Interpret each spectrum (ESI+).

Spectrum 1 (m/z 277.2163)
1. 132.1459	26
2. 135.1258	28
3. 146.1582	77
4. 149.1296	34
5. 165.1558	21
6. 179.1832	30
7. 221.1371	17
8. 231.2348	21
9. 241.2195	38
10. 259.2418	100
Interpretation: Unassigned. RT = 1542 s

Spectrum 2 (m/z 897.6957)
1. 301.2149	3 (C18H30NaO2+)
2. 595.4745	10 (C39H63O4+)
3. 596.4779	3
4. 597.4898	24 (C39H65O4+)
5. 598.4937	8
6. 617.4563	16
7. 618.4587	5
8. 619.4721	34
9. 620.4754	11
10. 897.6965	100 (precursor)
Interpretation: C57H94NaO6+; most likely C57H94O6 as [M+Na]+. No structure assigned. Likely class: Glycerolipids. Confidence 0.95. RT = 1560 s

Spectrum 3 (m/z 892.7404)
1. 93.0699	29 (C7H9+)
2. 95.0855	44 (C7H11+)
3. 121.1016	42 (C9H13+)
4. 135.1173	36 (C10H15+)
5. 261.2222	45 (C18H29O+)
6. 595.4743	43 (C39H63O4+)
7. 596.4779	50
8. 597.4901	100 (C39H65O4+)
9. 598.4938	97
10. 876.7188	91 (C57H96O6+•)
Interpretation: [M+NH4]+ of TG 54:8, C57H94O6 (rule-based lipid annotation). RT = 1559 s

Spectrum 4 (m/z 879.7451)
1. 95.0855	4 (C7H11+)
2. 337.2747	3 (C21H37O3+)
3. 523.4520	5 (C36H59O2+)
4. 525.4671	5 (C36H61O2+)
5. 541.4632	4 (C36H61O3+)
6. 543.4788	6 (C36H63O3+)
7. 597.4878	13 (C39H65O4+)
8. 599.5043	16 (C39H67O4+)
9. 615.4989	4 (C39H67O5+)
10. 879.7447	100 (precursor)
Interpretation: C57H99O6+; most likely C57H98O6 as [M+H]+. No structure assigned. Likely class: Glycerolipids. Confidence 0.96. RT = 1613 s

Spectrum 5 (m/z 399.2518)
1. 98.9842	9
2. 101.0961	14
3. 125.0001	6 (C2H6O4P+)
4. 143.0107	22 (C2H8O5P+)
5. 199.0734	100 (C6H16O5P+)
6. 243.0997	4 (C8H20O6P+)
7. 296.2951	6
8. 299.1626	21 (C12H28O6P+)
Interpretation: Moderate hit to Tri(butoxyethyl)phosphate, C(CC)COCCOP(=O)(OCCOCCCC)OCCOCCCC; C18H39O7P as [M+H]+. The formula is firmer than the structure. Belongs to Organic acids and derivatives > Organic phosphoric acids and derivatives. RT = 1558 s

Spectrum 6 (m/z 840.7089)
1. 95.0855	51 (C7H11+)
2. 109.1013	36 (C8H13+)
3. 121.1015	36 (C9H13+)
4. 123.1171	39 (C9H15+)
5. 135.1172	30 (C10H15+)
6. 337.2748	64 (C21H37O3+)
7. 543.4418	74 (C35H59O4+)
8. 545.4578	78 (C35H61O4+)
9. 595.4744	28 (C39H63O4+)
10. 599.5053	100 (C39H67O4+)
Interpretation: [M+NH4]+ of TG 50:6, C53H90O6 (rule-based lipid annotation). RT = 1553 s

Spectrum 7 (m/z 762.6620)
1. 95.0856	17 (C7H11+)
2. 107.0857	7 (C8H11+)
3. 109.1014	14 (C8H13+)
4. 123.1172	9 (C9H15+)
5. 135.1173	22 (C10H15+)
6. 239.2379	9 (C16H31O+)
7. 263.2378	14 (C18H31O+)
8. 465.3956	56 (C29H53O4+)
9. 489.3957	62 (C31H53O4+)
10. 575.5051	100 (C37H67O4+)
Interpretation: Lipid: TG 44:3 (C47H84O6, [M+NH4]+). RT = 1544 s

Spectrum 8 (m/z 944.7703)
1. 91.0542	92 (C7H7+)
2. 95.0855	100 (C7H11+)
3. 105.0699	79 (C8H9+)
4. 119.0857	92 (C9H11+)
5. 121.1015	78 (C9H13+)
6. 133.1015	85 (C10H13+)
7. 203.1800	89 (C15H23+)
8. 337.2748	96 (C21H37O3+)
9. 599.5052	100 (C39H67O4+)
10. 623.5054	91 (C41H67O4+)
Interpretation: triacylglycerol; TG 58:10; C61H98O6; [M+NH4]+. RT = 1600 s

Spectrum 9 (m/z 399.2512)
1. 98.9842	9 (H4O4P+)
2. 101.0961	13 (C6H13O+)
3. 125.0001	5 (C2H6O4P+)
4. 143.0107	22 (C2H8O5P+)
5. 199.0735	100 (C6H16O5P+)
6. 243.0998	4 (C8H20O6P+)
7. 296.2951	6
8. 299.1625	23 (C12H28O6P+)
Interpretation: [M+H]+ of C18H39O7P. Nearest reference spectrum Tri(butoxyethyl)phosphate, CCCCOCCOP(=O)(OCCOCCCC)OCCOCCCC; the fit is partial, so an isomer is as likely. Class: Organic acids and derivatives / Organic phosphoric acids and derivatives. RT = 1546 s

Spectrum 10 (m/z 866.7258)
1. 95.0855	35 (C7H11+)
2. 109.1014	23 (C8H13+)
3. 121.1014	26 (C9H13+)
4. 317.2097	100
5. 318.2129	27
6. 337.2748	21 (C21H37O3+)
7. 545.4579	32 (C35H61O4+)
8. 547.4744	24 (C35H63O4+)
9. 569.4581	26 (C37H61O4+)
10. 599.5060	25 (C39H67O4+)
Interpretation: Lipid: TG 52:7 (C55H92O6, [M+NH4]+). RT = 1575 s

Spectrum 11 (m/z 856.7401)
1. 95.0855	35 (C7H11+)
2. 109.1013	28 (C8H13+)
3. 121.1015	26 (C9H13+)
4. 135.1172	20 (C10H15+)
5. 263.2378	22 (C18H31O+)
6. 337.2747	34 (C21H37O3+)
7. 559.4734	100 (C36H63O4+)
8. 561.4894	75 (C36H65O4+)
9. 597.4893	51 (C39H65O4+)
10. 599.5055	57 (C39H67O4+)
Interpretation: Level 3: TG 51:5 | C54H94O6 | [M+NH4]+. RT = 1600 s

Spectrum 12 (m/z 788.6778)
1. 95.0856	21 (C7H11+)
2. 135.1174	31 (C10H15+)
3. 184.0741	18
4. 263.2380	16 (C18H31O+)
5. 489.3961	65 (C31H53O4+)
6. 490.3993	18
7. 491.4116	68 (C31H55O4+)
8. 492.4147	18
9. 601.5211	100 (C39H69O4+)
10. 602.5245	35
Interpretation: triacylglycerol; TG 46:4; C49H86O6; [M+NH4]+. RT = 1545 s

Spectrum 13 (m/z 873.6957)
1. 301.2149	2 (C18H30NaO2+)
2. 573.4893	17 (C37H65O4+)
3. 574.4929	3
4. 593.4565	2
5. 595.4724	28
6. 596.4761	6
7. 617.4559	12 (C39H62NaO4+)
8. 618.4595	2
9. 619.4729	2
10. 873.6959	100 (precursor)
Interpretation: C55H94NaO6+; most likely C55H94O6 as [M+Na]+. No structure assigned. Likely class: Glycerolipids. Confidence 0.93. RT = 1592 s

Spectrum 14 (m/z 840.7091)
1. 95.0855	87 (C7H11+)
2. 109.1013	63 (C8H13+)
3. 121.1014	83 (C9H13+)
4. 123.1171	48 (C9H15+)
5. 337.2746	73 (C21H37O3+)
6. 519.4421	97 (C33H59O4+)
7. 543.4417	95 (C35H59O4+)
8. 545.4576	60 (C35H61O4+)
9. 599.5051	100 (C39H67O4+)
10. 601.5201	82 (C39H69O4+)
Interpretation: Level 3: TG 50:6 | C53H90O6 | [M+NH4]+. RT = 1562 s

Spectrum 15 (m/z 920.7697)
1. 93.0699	36 (C7H9+)
2. 95.0856	57 (C7H11+)
3. 107.0857	34 (C8H11+)
4. 109.1014	36 (C8H13+)
5. 121.1015	46 (C9H13+)
6. 135.1173	37 (C10H15+)
7. 597.4897	68 (C39H65O4+)
8. 599.5055	38 (C39H67O4+)
9. 623.5055	100 (C41H67O4+)
10. 625.5206	69 (C41H69O4+)
Interpretation: Level 3: TG 56:8 | C59H98O6 | [M+NH4]+. RT = 1596 s

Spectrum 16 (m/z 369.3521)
1. 95.0855	8 (C7H11+)
2. 109.1013	9 (C8H13+)
3. 135.1172	14 (C10H15+)
4. 147.1172	17 (C11H15+)
5. 149.1328	9 (C11H17+)
6. 161.1329	19 (C12H17+)
7. 175.1486	9 (C13H19+)
8. 215.1800	7 (C16H23+)
9. 243.2113	7 (C18H27+)
10. 369.3526	100 (precursor)
Interpretation: Ion formula C27H45+; adduct and structure open. Likely class: Steroids and steroid derivatives. Confidence 1.00. RT = 1554 s

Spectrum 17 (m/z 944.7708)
1. 91.0542	31 (C7H7+)
2. 93.0699	31 (C7H9+)
3. 95.0856	60 (C7H11+)
4. 109.1014	38 (C8H13+)
5. 121.1015	34 (C9H13+)
6. 133.1016	30 (C10H13+)
7. 263.2379	36 (C18H31O+)
8. 599.5057	100 (C39H67O4+)
9. 600.5094	45
10. 647.5053	57 (C43H67O4+)
Interpretation: [M+NH4]+ of TG 58:10, C61H98O6 (rule-based lipid annotation). Only the total of carbons and double bonds is known. RT = 1590 s

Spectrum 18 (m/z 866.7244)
1. 93.0699	24 (C7H9+)
2. 95.0856	37 (C7H11+)
3. 109.1014	24 (C8H13+)
4. 121.1016	39 (C9H13+)
5. 135.1173	31 (C10H15+)
6. 261.2222	25 (C18H29O+)
7. 569.4586	92 (C37H61O4+)
8. 571.4741	100 (C37H63O4+)
9. 597.4899	47 (C39H65O4+)
10. 599.5054	34 (C39H67O4+)
Interpretation: triacylglycerol; TG 52:7; C55H92O6; [M+NH4]+. RT = 1555 s

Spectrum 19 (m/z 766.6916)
1. 95.0856	31 (C7H11+)
2. 109.1014	21 (C8H13+)
3. 155.1435	20 (C10H19O+)
4. 265.2534	20 (C18H33O+)
5. 467.4108	100 (C29H55O4+)
6. 493.4271	95 (C31H57O4+)
7. 494.4301	22
8. 521.4581	32 (C33H61O4+)
9. 549.4894	31 (C35H65O4+)
10. 577.5208	67 (C37H69O4+)
Interpretation: triacylglycerol; TG 44:1; C47H88O6; [M+NH4]+. Only the total of carbons and double bonds is known. RT = 1598 s

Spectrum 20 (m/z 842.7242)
1. 95.0855	35 (C7H11+)
2. 109.1013	28 (C8H13+)
3. 121.1015	28 (C9H13+)
4. 123.1171	20 (C9H15+)
5. 135.1172	21 (C10H15+)
6. 521.4582	48 (C33H61O4+)
7. 545.4577	43 (C35H61O4+)
8. 569.4579	41 (C37H61O4+)
9. 575.5048	100 (C37H67O4+)
10. 601.5204	29 (C39H69O4+)
Interpretation: [M+NH4]+ of TG 50:5, C53H92O6 (rule-based lipid annotation). RT = 1597 s

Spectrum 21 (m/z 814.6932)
1. 95.0856	31 (C7H11+)
2. 109.1014	26 (C8H13+)
3. 121.1015	18 (C9H13+)
4. 135.1173	13 (C10H15+)
5. 183.1749	18 (C12H23O+)
6. 261.2222	24 (C18H29O+)
7. 263.2379	18 (C18H31O+)
8. 517.4271	97 (C33H57O4+)
9. 519.4426	100 (C33H59O4+)
10. 597.4896	76 (C39H65O4+)
Interpretation: Lipid: TG 48:5 (C51H88O6, [M+NH4]+). RT = 1543 s

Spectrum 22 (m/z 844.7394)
1. 95.0855	20 (C7H11+)
2. 109.1013	14 (C8H13+)
3. 121.1014	11 (C9H13+)
4. 263.2376	16 (C18H31O+)
5. 545.4577	14 (C35H61O4+)
6. 547.4738	100 (C35H63O4+)
7. 549.4886	23 (C35H65O4+)
8. 571.4737	14 (C37H63O4+)
9. 573.4892	17 (C37H65O4+)
10. 599.5051	54 (C39H67O4+)
Interpretation: Level 3: TG 50:4 | C53H94O6 | [M+NH4]+. Only the total of carbons and double bonds is known. RT = 1610 s

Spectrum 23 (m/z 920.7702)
1. 91.0542	43 (C7H7+)
2. 95.0855	65 (C7H11+)
3. 119.0857	49 (C9H11+)
4. 121.1014	48 (C9H13+)
5. 133.1014	47 (C10H13+)
6. 203.1798	46 (C15H23+)
7. 337.2748	64 (C21H37O3+)
8. 599.5052	100 (C39H67O4+)
9. 600.5090	75
10. 904.7498	49 (C59H100O6+•)
Interpretation: [M+NH4]+ of TG 56:8, C59H98O6 (rule-based lipid annotation). RT = 1605 s

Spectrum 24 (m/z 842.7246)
1. 95.0855	44 (C7H11+)
2. 109.1013	31 (C8H13+)
3. 121.1014	35 (C9H13+)
4. 135.1172	31 (C10H15+)
5. 545.4576	100 (C35H61O4+)
6. 546.4618	33
7. 547.4740	65 (C35H63O4+)
8. 571.4744	35 (C37H63O4+)
9. 597.4896	36 (C39H65O4+)
10. 599.5052	36 (C39H67O4+)
Interpretation: [M+NH4]+ of TG 50:5, C53H92O6 (rule-based lipid annotation). RT = 1577 s

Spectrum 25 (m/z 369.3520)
1. 109.1014	5 (C8H13+)
2. 135.1172	9 (C10H15+)
3. 147.1174	12 (C11H15+)
4. 149.1330	6 (C11H17+)
5. 161.1331	13 (C12H17+)
6. 175.1487	6 (C13H19+)
7. 215.1801	5 (C16H23+)
8. 243.2116	6 (C18H27+)
9. 259.2430	6 (C19H31+)
10. 369.3527	100 (precursor)
Interpretation: Ion formula C27H45+; adduct and structure open. Likely class: Steroids and steroid derivatives. Confidence 1.00. RT = 1544 s

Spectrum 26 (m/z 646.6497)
1. 252.2699	14 (C17H34N+)
2. 264.2695	100 (C18H34N+)
3. 265.2729	12
4. 278.2856	14 (C19H36N+)
5. 282.2802	22 (C18H36NO+)
6. 292.3011	7 (C20H38N+)
Interpretation: ceramide; Cer 18:1;O2/25:0; C43H85NO3; [M+H-H2O]+. RT = 1540 s

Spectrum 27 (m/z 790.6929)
1. 95.0856	33 (C7H11+)
2. 109.1015	25 (C8H13+)
3. 121.1016	18 (C9H13+)
4. 261.2224	24 (C18H29O+)
5. 491.4117	21 (C31H55O4+)
6. 493.4275	45 (C31H57O4+)
7. 495.4427	98 (C31H59O4+)
8. 517.4274	100 (C33H57O4+)
9. 573.4896	70 (C37H65O4+)
10. 575.5055	37 (C37H67O4+)
Interpretation: triacylglycerol; TG 46:3; C49H88O6; [M+NH4]+. RT = 1573 s

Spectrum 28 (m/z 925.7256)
1. 337.2748	6 (C21H37O3+)
2. 599.5056	12 (C39H67O4+)
3. 600.5092	4
4. 621.4874	17
5. 622.4910	6
6. 623.5051	10 (C41H67O4+)
7. 624.5088	3
8. 645.4870	29
9. 646.4913	10
10. 925.7285	100 (precursor)
Interpretation: C59H98NaO6+; most likely C59H98O6 as [M+Na]+. No structure assigned. Likely class: Glycerolipids. Confidence 0.95. RT = 1604 s

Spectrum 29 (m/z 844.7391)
1. 95.0853	18 (C7H11+)
2. 109.1015	9 (C8H13+)
3. 121.1015	15 (C9H13+)
4. 135.1170	11 (C10H15+)
5. 237.2224	20 (C16H29O+)
6. 263.2372	9 (C18H31O+)
7. 545.4579	11 (C35H61O4+)
8. 547.4734	73 (C35H63O4+)
9. 573.4890	100 (C37H65O4+)
10. 601.5178	10 (C39H69O4+)
Interpretation: [M+NH4]+ of TG 50:4, C53H94O6 (rule-based lipid annotation). Sum composition; the individual chains are not resolved. RT = 1602 s

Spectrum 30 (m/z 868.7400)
1. 93.0699	13 (C7H9+)
2. 95.0855	21 (C7H11+)
3. 107.0856	11 (C8H11+)
4. 109.1013	12 (C8H13+)
5. 121.1014	21 (C9H13+)
6. 135.1172	17 (C10H15+)
7. 261.2220	24 (C18H29O+)
8. 571.4742	18 (C37H63O4+)
9. 573.4890	100 (C37H65O4+)
10. 595.4739	39 (C39H63O4+)
Interpretation: triacylglycerol; TG 52:6; C55H94O6; [M+NH4]+. RT = 1589 s

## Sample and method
Species: Homo sapiens
Instrument: LTQ Velos ETD
Preparation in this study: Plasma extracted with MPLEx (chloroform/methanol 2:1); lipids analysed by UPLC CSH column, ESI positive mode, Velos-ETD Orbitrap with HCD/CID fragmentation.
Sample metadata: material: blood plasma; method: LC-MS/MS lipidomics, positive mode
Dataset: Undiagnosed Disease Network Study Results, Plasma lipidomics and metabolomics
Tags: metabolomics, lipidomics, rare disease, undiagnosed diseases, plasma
